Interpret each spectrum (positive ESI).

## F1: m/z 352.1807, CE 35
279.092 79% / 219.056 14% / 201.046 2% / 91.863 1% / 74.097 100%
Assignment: Unknown. RT 205 s.

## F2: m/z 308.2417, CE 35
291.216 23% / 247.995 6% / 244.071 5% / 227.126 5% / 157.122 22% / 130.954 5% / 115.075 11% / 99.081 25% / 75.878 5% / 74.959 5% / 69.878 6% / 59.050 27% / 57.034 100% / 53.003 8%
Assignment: Likely formula C15H30O5 ([M+NH4]+, ion C15H34NO5+). RT 230 s.
Peak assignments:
53.003 C3HO+
57.034 C3H5O+
59.050 C3H7O+
99.081 C6H11O+
115.075 C6H11O2+
157.122 C9H17O2+
291.216 C15H31O5+ (NH3 lost)
Possible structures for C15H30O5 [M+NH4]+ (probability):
C=CCOCC(C)OCC(C)OCC(C)OCC(C)O: 44%
2-[2-[2-(2-prop-2-enoxypropoxy)propoxy]propoxy]propan-1-ol, C=CCOC(C)COC(C)COC(C)COC(C)CO: 9%
CC1COC(C)COC(C)COC(C)COC(C)CO1 (in silico): 3%
something else: 44%

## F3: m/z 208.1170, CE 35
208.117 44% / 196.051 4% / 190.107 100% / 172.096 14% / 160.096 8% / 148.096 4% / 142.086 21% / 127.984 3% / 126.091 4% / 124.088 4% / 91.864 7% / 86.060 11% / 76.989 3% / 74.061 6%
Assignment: Likely formula C8H17NO5 ([M+H]+, ion C8H18NO5+). RT 207 s.
Peak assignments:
74.061 C3H8NO+
86.060 C4H8NO+
126.091 C7H12NO+ (CH6O4 lost)
142.086 C7H12NO2+ (CH6O3 lost)
148.096 C6H14NO3+ (C2H4O2 lost)
160.096 C7H14NO3+ (CH4O2 lost)
172.096 C8H14NO3+ (2 H2O lost)
190.107 C8H16NO4+ (H2O lost)
208.117 C8H18NO5+ (precursor)
Possible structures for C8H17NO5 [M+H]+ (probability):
2-[bis(2-hydroxyethyl)amino]-3-hydroxybutanoic acid, CC(O)C(C(=O)O)N(CCO)CCO: 26%
Miglitol, OCCN1CC(O)C(O)C(O)C1CO: 6%
something else: 68%

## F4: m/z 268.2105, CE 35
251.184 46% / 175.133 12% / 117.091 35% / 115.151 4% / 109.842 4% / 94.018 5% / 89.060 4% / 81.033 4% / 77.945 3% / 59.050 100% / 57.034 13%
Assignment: Likely formula C12H26O5 ([M+NH4]+, ion C12H30NO5+). RT 207 s.
Peak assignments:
57.034 C3H5O+
59.050 C3H7O+
81.033 C5H5O+
89.060 C4H9O2+
117.091 C6H13O2+
175.133 C9H19O3+ (C3H11NO2 lost)
251.184 C12H27O5+ (NH3 lost)
Possible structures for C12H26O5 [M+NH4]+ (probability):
3-[3-[3-(3-hydroxypropoxy)propoxy]propoxy]propan-1-ol, OCCCOCCCOCCCOCCCO: 48%
Tetrapropylene glycol, CC(O)COC(C)COC(C)COC(C)CO: 23%
something else: 29%

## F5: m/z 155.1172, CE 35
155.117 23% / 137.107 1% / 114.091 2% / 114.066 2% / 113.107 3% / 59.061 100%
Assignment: Composition C8H15N2O+; not identified further. RT 240 s.
Peak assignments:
59.061 C2H7N2+ (C6H8O lost)
155.117 C8H15N2O+ (precursor)

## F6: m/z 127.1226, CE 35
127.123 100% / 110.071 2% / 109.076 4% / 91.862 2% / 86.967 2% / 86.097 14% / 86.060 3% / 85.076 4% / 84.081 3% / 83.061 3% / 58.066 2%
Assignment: Composition C7H15N2+; not identified further. RT 216 s.
Peak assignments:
58.066 C3H8N+ (C4H7N lost)
83.061 C4H7N2+ (C3H8 lost)
84.081 C5H10N+ (C2H5N lost)
85.076 C4H9N2+ (C3H6 lost)
86.097 C5H12N+ (C2H3N lost)
127.123 C7H15N2+ (precursor)

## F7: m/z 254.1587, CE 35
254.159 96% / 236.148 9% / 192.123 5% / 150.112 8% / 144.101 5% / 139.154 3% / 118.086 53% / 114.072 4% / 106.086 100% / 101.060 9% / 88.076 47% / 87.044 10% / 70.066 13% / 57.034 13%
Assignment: Likely formula C10H23NO6 ([M+H]+, ion C10H24NO6+). RT 248 s.
Peak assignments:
57.034 C3H5O+
70.066 C4H8N+
87.044 C4H7O2+
88.076 C4H10NO+
101.060 C5H9O2+
106.086 C4H12NO2+
118.086 C5H12NO2+
144.101 C7H14NO2+
150.112 C6H16NO3+
192.123 C8H18NO4+ (C2H6O2 lost)
236.148 C10H22NO5+ (H2O lost)
254.159 C10H24NO6+ (precursor)

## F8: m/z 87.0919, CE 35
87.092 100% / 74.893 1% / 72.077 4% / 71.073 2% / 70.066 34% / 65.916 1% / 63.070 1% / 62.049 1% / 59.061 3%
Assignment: Composition C4H11N2+; not identified further. RT 236 s.
Peak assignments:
59.061 C2H7N2+ (C2H4 lost)
70.066 C4H8N+ (NH3 lost)
87.092 C4H11N2+ (precursor)
Possible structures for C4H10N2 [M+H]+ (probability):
3-iminobutan-2-amine, CC(=N)C(C)N: 9%
2-methylcyclopropane-1,1-diamine, CC1CC1(N)N: 4%
something else: 87%

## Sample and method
Instrument: Thermo Q Exactive Orbitrap
Run type: blank
Method: HILIC, positive ion mode
Study: Metabolomic analysis of Axon Regeneration in Xenopus laevis Tectum
Accession: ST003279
